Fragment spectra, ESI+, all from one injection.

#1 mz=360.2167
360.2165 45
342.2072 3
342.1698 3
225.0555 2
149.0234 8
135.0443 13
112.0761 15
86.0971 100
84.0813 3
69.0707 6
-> The ion is C21H30NO4+. Likely class: Benzodioxoles. (p = 1.00). Elutes at 4.4 min.
Peaks:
  m/z 69.0707 C5H9+
  m/z 86.0971 C5H12N+
  m/z 112.0761 C6H10NO+
  m/z 135.0443 C8H7O2+
  m/z 149.0234 C8H5O3+
  m/z 360.2165 C21H30NO4+ (precursor)

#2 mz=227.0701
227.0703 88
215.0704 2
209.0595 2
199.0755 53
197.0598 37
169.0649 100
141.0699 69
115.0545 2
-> The ion is C14H11O3+. (p = 0.99). Elutes at 4.9 min.
Peaks:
  m/z 141.0699 C11H9+ (loss of C3H2O3)
  m/z 169.0649 C12H9O+ (loss of C2H2O2)
  m/z 197.0598 C13H9O2+ (loss of CH2O)
  m/z 199.0755 C13H11O2+ (loss of CO)
  m/z 227.0703 C14H11O3+ (precursor)

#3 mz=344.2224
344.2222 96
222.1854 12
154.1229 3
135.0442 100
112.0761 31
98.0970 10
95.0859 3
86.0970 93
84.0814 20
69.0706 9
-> Level 2: Piperolein B | C21H29NO3 | [M+H]+ | O=C(CCCCCCC=Cc1ccc2c(c1)OCO2)N1CCCCC1. Belongs to Benzodioxoles. Elutes at 5.8 min.
Peaks:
  m/z 69.0706 C5H9+
  m/z 84.0814 C5H10N+ tetrahydropyridinium (piperidine type)
  m/z 86.0970 C5H12N+ (*N1CCCCC1)
  m/z 95.0859 C7H11+
  m/z 98.0970 C6H12N+
  m/z 112.0761 C6H10NO+ (*C(=O)N1CCCCC1)
  m/z 135.0442 C8H7O2+
  m/z 154.1229 C9H16NO+ (*CCCC(=O)N1CCCCC1)
  m/z 222.1854 C14H24NO+ (*C=CCCCCCCC(=O)N1CCCCC1)
  m/z 344.2222 C21H30NO3+ (precursor)

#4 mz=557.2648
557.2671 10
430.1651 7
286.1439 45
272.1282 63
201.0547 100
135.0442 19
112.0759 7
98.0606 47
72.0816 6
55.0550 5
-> Ion C33H37N2O6+, likely [M+H]+ of C33H36N2O6; structure open. Likely class: Benzodioxoles. (p = 0.91). Elutes at 4.8 min.
Peaks:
  m/z 55.0550 C4H7+
  m/z 72.0816 C4H10N+
  m/z 98.0606 C5H8NO+
  m/z 112.0759 C6H10NO+
  m/z 135.0442 C8H7O2+
  m/z 201.0547 C12H9O3+
  m/z 272.1282 C16H18NO3+
  m/z 286.1439 C17H20NO3+
  m/z 430.1651 C26H24NO5+
  m/z 557.2671 C33H37N2O6+ (precursor)
Candidates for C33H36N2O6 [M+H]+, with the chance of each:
  O=C(C=CC1C(c2ccc3c(c2)OCO3)C(C=CC(=O)N2CCCC2)C1c1ccc2c(c1)OCO2)N1CCCCC1 (in silico) (0.14)
  Dipiperamide C, O=C(C1C(C=Cc2ccc3c(c2)OCO3)C(C=Cc2ccc3c(c2)OCO3)C1C(=O)N1CCCC1)N1CCCCC1 (0.06)
  O=C(C1C=CC(c2ccc3c(c2)OCO3)C(C(=O)N2CCCC2)C1C=Cc1ccc2c(c1)OCO2)N1CCCCC1 (in silico) (0.03)
  none of these (0.77)

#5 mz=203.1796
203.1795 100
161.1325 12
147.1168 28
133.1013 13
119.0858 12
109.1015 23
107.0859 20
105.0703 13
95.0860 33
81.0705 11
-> The ion is C15H23+. (p = 1.00). Elutes at 5.6 min.
Peaks:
  m/z 81.0705 C6H9+
  m/z 95.0860 C7H11+
  m/z 105.0703 C8H9+ (loss of C7H14)
  m/z 107.0859 C8H11+ (loss of C7H12)
  m/z 109.1015 C8H13+ (loss of C7H10)
  m/z 119.0858 C9H11+ (loss of C6H12)
  m/z 133.1013 C10H13+ (loss of C5H10)
  m/z 147.1168 C11H15+ (loss of C4H8)
  m/z 161.1325 C12H17+ (loss of C3H6)
  m/z 203.1795 C15H23+ (precursor)

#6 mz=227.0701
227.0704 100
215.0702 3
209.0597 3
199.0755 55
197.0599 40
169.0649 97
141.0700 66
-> The ion is C14H11O3+. (p = 0.99). Elutes at 4.6 min.
Peaks:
  m/z 141.0700 C11H9+ (loss of C3H2O3)
  m/z 169.0649 C12H9O+ (loss of C2H2O2)
  m/z 197.0599 C13H9O2+ (loss of CH2O)
  m/z 199.0755 C13H11O2+ (loss of CO)
  m/z 227.0704 C14H11O3+ (precursor)

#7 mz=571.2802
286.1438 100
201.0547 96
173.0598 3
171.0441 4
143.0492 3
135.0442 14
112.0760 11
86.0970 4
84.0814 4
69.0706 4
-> The ion is C34H39N2O6+. Likely class: Benzodioxoles. (p = 1.00). Elutes at 5.1 min.
Peaks:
  m/z 84.0814 C5H10N+
  m/z 86.0970 C5H12N+
  m/z 112.0760 C6H10NO+
  m/z 135.0442 C8H7O2+
  m/z 201.0547 C12H9O3+
  m/z 286.1438 C17H20NO3+

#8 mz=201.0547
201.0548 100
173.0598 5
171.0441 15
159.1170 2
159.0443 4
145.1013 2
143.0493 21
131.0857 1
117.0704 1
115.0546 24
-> The ion is C12H9O3+. Likely class: Benzodioxoles. (p = 1.00). Elutes at 4.7 min.
Peaks:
  m/z 115.0546 C9H7+ (loss of C3H2O3)
  m/z 117.0704 C9H9+ (loss of C3O3)
  m/z 143.0493 C10H7O+ (loss of C2H2O2)
  m/z 159.0443 C10H7O2+ (loss of C2H2O)
  m/z 171.0441 C11H7O2+ (loss of CH2O)
  m/z 173.0598 C11H9O2+ (loss of CO)
  m/z 201.0548 C12H9O3+ (precursor)

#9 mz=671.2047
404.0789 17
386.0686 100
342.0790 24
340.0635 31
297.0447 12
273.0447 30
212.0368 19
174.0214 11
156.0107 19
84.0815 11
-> Unknown. Elutes at 4.6 min.

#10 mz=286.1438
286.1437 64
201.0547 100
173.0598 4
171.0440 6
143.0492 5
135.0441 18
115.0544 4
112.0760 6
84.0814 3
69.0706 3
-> [M+H]+ of Piperine (C17H19NO3); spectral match. O=C(C=CC=Cc1ccc2c(c1)OCO2)N1CCCCC1. Belongs to Alkaloids and derivatives. Elutes at 5.7 min.
Peaks:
  m/z 69.0706 C5H9+
  m/z 84.0814 C5H10N+ tetrahydropyridinium (piperidine type)
  m/z 112.0760 C6H10NO+ (*C(=O)N1CCCCC1)
  m/z 115.0544 C9H7+
  m/z 135.0441 C8H7O2+
  m/z 143.0492 C10H7O+
  m/z 171.0440 C11H7O2+
  m/z 173.0598 C11H9O2+ (*C=CC=Cc1ccc2c(c1)OCO2)
  m/z 201.0547 C12H9O3+ (*C(=O)C=CC=Cc1ccc2c(c1)OCO2)
  m/z 286.1437 C17H20NO3+ (precursor)

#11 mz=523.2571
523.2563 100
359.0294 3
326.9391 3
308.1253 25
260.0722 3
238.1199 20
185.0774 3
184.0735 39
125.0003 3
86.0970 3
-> No confident match or formula. Elutes at 5.3 min.

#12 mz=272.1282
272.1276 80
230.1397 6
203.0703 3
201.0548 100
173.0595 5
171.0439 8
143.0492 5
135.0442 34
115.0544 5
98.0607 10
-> C16H17NO3, [M+H]+: Piperyline or an isomer (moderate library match). O=C(C=CC=Cc1ccc2c(c1)OCO2)N1CCCC1. Class: Organoheterocyclic compounds > Benzodioxoles. Elutes at 5.9 min.
Peaks:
  m/z 98.0607 C5H8NO+
  m/z 115.0544 C9H7+
  m/z 135.0442 C8H7O2+
  m/z 143.0492 C10H7O+
  m/z 171.0439 C11H7O2+
  m/z 173.0595 C11H9O2+ (loss of C5H9NO)
  m/z 201.0548 C12H9O3+ (loss of C4H9N)
  m/z 272.1276 C16H18NO3+ (precursor)

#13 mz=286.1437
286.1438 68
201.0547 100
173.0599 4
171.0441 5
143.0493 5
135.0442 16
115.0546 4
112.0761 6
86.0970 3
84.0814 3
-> Putatively Piperine (C17H19NO3, [M+H]+): O=C(C=CC=Cc1ccc2c(c1)OCO2)N1CCCCC1. Class: Alkaloids and derivatives. Elutes at 4.9 min.
Peaks:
  m/z 84.0814 C5H10N+ tetrahydropyridinium (piperidine type)
  m/z 86.0970 C5H12N+ (*N1CCCCC1)
  m/z 112.0761 C6H10NO+ (*C(=O)N1CCCCC1)
  m/z 115.0546 C9H7+
  m/z 135.0442 C8H7O2+
  m/z 143.0493 C10H7O+
  m/z 171.0441 C11H7O2+
  m/z 173.0599 C11H9O2+ (*C=CC=Cc1ccc2c(c1)OCO2)
  m/z 201.0547 C12H9O3+ (*C(=O)C=CC=Cc1ccc2c(c1)OCO2)
  m/z 286.1438 C17H20NO3+ (precursor)

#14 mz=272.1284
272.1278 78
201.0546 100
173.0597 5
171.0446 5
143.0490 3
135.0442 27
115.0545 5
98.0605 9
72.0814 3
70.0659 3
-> The ion is C16H18NO3+. Likely class: Benzodioxoles. (p = 1.00). Elutes at 5.0 min.
Peaks:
  m/z 98.0605 C5H8NO+
  m/z 115.0545 C9H7+
  m/z 135.0442 C8H7O2+
  m/z 171.0446 C11H7O2+
  m/z 173.0597 C11H9O2+ (loss of C5H9NO)
  m/z 201.0546 C12H9O3+ (loss of C4H9N)
  m/z 272.1278 C16H18NO3+ (precursor)

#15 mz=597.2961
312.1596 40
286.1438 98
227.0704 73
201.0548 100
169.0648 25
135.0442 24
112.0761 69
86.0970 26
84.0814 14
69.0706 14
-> Ion C36H41N2O6+, likely [M+H]+ of C36H40N2O6; structure open. Likely class: Benzodioxoles. (p = 0.96). Elutes at 5.3 min.
Peaks:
  m/z 69.0706 C5H9+
  m/z 84.0814 C5H10N+
  m/z 86.0970 C5H12N+
  m/z 112.0761 C6H10NO+
  m/z 135.0442 C8H7O2+
  m/z 169.0648 C12H9O+
  m/z 201.0548 C12H9O3+
  m/z 227.0704 C14H11O3+
  m/z 286.1438 C17H20NO3+
  m/z 312.1596 C19H22NO3+
Candidates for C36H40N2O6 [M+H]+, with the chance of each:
  O=C(C=CC1C(C=Cc2ccc3c(c2)OCO3)C(C=Cc2ccc3c(c2)OCO3)C1C(=O)N1CCCCC1)N1CCCCC1 (0.10)
  O=C(C=CC1C(C=Cc2ccc3c(c2)OCO3)C(C=CC(=O)N2CCCCC2)C1c1ccc2c(c1)OCO2)N1CCCCC1 (in silico) (0.08)
  Pipercyclobutanamide B, O=C(C=CC1C(C=CC=Cc2ccc3c(c2)OCO3)C(C(=O)N2CCCCC2)C1c1ccc2c(c1)OCO2)N1CCCCC1 (0.06)
  none of these (0.76)

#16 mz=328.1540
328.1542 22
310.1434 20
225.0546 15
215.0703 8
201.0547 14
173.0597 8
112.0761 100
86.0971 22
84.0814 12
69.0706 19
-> Ion C19H22NO4+, likely [M+H]+ of C19H21NO4; structure open. Likely class: Benzodioxoles. (p = 0.77). Elutes at 4.5 min.
Peaks:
  m/z 69.0706 C5H9+
  m/z 84.0814 C5H10N+
  m/z 86.0971 C5H12N+
  m/z 112.0761 C6H10NO+
  m/z 173.0597 C11H9O2+
  m/z 201.0547 C12H9O3+
  m/z 215.0703 C13H11O3+
  m/z 225.0546 C14H9O3+
  m/z 310.1434 C19H20NO3+ (loss of H2O)
  m/z 328.1542 C19H22NO4+ (precursor)

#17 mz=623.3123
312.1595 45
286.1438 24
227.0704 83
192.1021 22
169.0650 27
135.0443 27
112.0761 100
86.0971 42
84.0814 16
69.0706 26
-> The ion is C38H43N2O6+. Likely class: Benzodioxoles. (p = 0.99). Elutes at 5.8 min.
Peaks:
  m/z 69.0706 C5H9+
  m/z 84.0814 C5H10N+
  m/z 86.0971 C5H12N+
  m/z 112.0761 C6H10NO+
  m/z 135.0443 C8H7O2+
  m/z 169.0650 C12H9O+
  m/z 192.1021 C11H14NO2+
  m/z 227.0704 C14H11O3+
  m/z 286.1438 C17H20NO3+
  m/z 312.1595 C19H22NO3+
Candidates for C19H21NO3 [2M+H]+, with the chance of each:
  Piperettine, O=C(C=CC=CC=Cc1ccc2c(c1)OCO2)N1CCCCC1 (0.30)
  none of these (0.70)

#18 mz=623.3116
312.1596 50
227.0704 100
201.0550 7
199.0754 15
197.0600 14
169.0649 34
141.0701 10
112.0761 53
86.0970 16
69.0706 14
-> The ion is C38H43N2O6+. Likely class: Benzodioxoles. (p = 0.99). Elutes at 5.5 min.
Peaks:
  m/z 69.0706 C5H9+
  m/z 86.0970 C5H12N+
  m/z 112.0761 C6H10NO+
  m/z 141.0701 C11H9+
  m/z 169.0649 C12H9O+
  m/z 197.0600 C13H9O2+
  m/z 199.0754 C13H11O2+
  m/z 201.0550 C12H9O3+
  m/z 227.0704 C14H11O3+
  m/z 312.1596 C19H22NO3+
Candidates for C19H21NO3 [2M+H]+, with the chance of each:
  Piperettine, O=C(C=CC=CC=Cc1ccc2c(c1)OCO2)N1CCCCC1 (0.30)
  none of these (0.70)

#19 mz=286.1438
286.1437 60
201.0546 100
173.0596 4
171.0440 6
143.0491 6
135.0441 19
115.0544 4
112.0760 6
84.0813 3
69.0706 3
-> Neutral formula C17H19NO3 ([M+H]+); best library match Piperine, SMILES O=C(C=CC=Cc1ccc2c(c1)OCO2)N1CCCCC1. Belongs to Alkaloids and derivatives. Elutes at 5.1 min.
Peaks:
  m/z 69.0706 C5H9+
  m/z 84.0813 C5H10N+ tetrahydropyridinium (piperidine type)
  m/z 112.0760 C6H10NO+ (*C(=O)N1CCCCC1)
  m/z 115.0544 C9H7+
  m/z 135.0441 C8H7O2+
  m/z 143.0491 C10H7O+
  m/z 171.0440 C11H7O2+
  m/z 173.0596 C11H9O2+ (*C=CC=Cc1ccc2c(c1)OCO2)
  m/z 201.0546 C12H9O3+ (*C(=O)C=CC=Cc1ccc2c(c1)OCO2)
  m/z 286.1437 C17H20NO3+ (precursor)

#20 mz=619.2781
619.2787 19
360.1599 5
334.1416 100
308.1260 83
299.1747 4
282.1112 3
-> Ion C36H40N2NaO6+, likely [M+Na]+ of C36H40N2O6; structure open. Likely class: Benzodioxoles. Another ion of the same compound would help confirm this. (p = 0.91). Elutes at 5.6 min.
Peaks:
  m/z 299.1747 C16H24N2NaO2+
  m/z 308.1260 C17H19NNaO3+
  m/z 334.1416 C19H21NNaO3+
  m/z 360.1599 C23H22NO3+
  m/z 619.2787 C36H40N2NaO6+ (precursor)

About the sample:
Organism listed for the study: Homo sapiens
Instrument: Q Exactive
Extract: methanol-water (1:1)
Method: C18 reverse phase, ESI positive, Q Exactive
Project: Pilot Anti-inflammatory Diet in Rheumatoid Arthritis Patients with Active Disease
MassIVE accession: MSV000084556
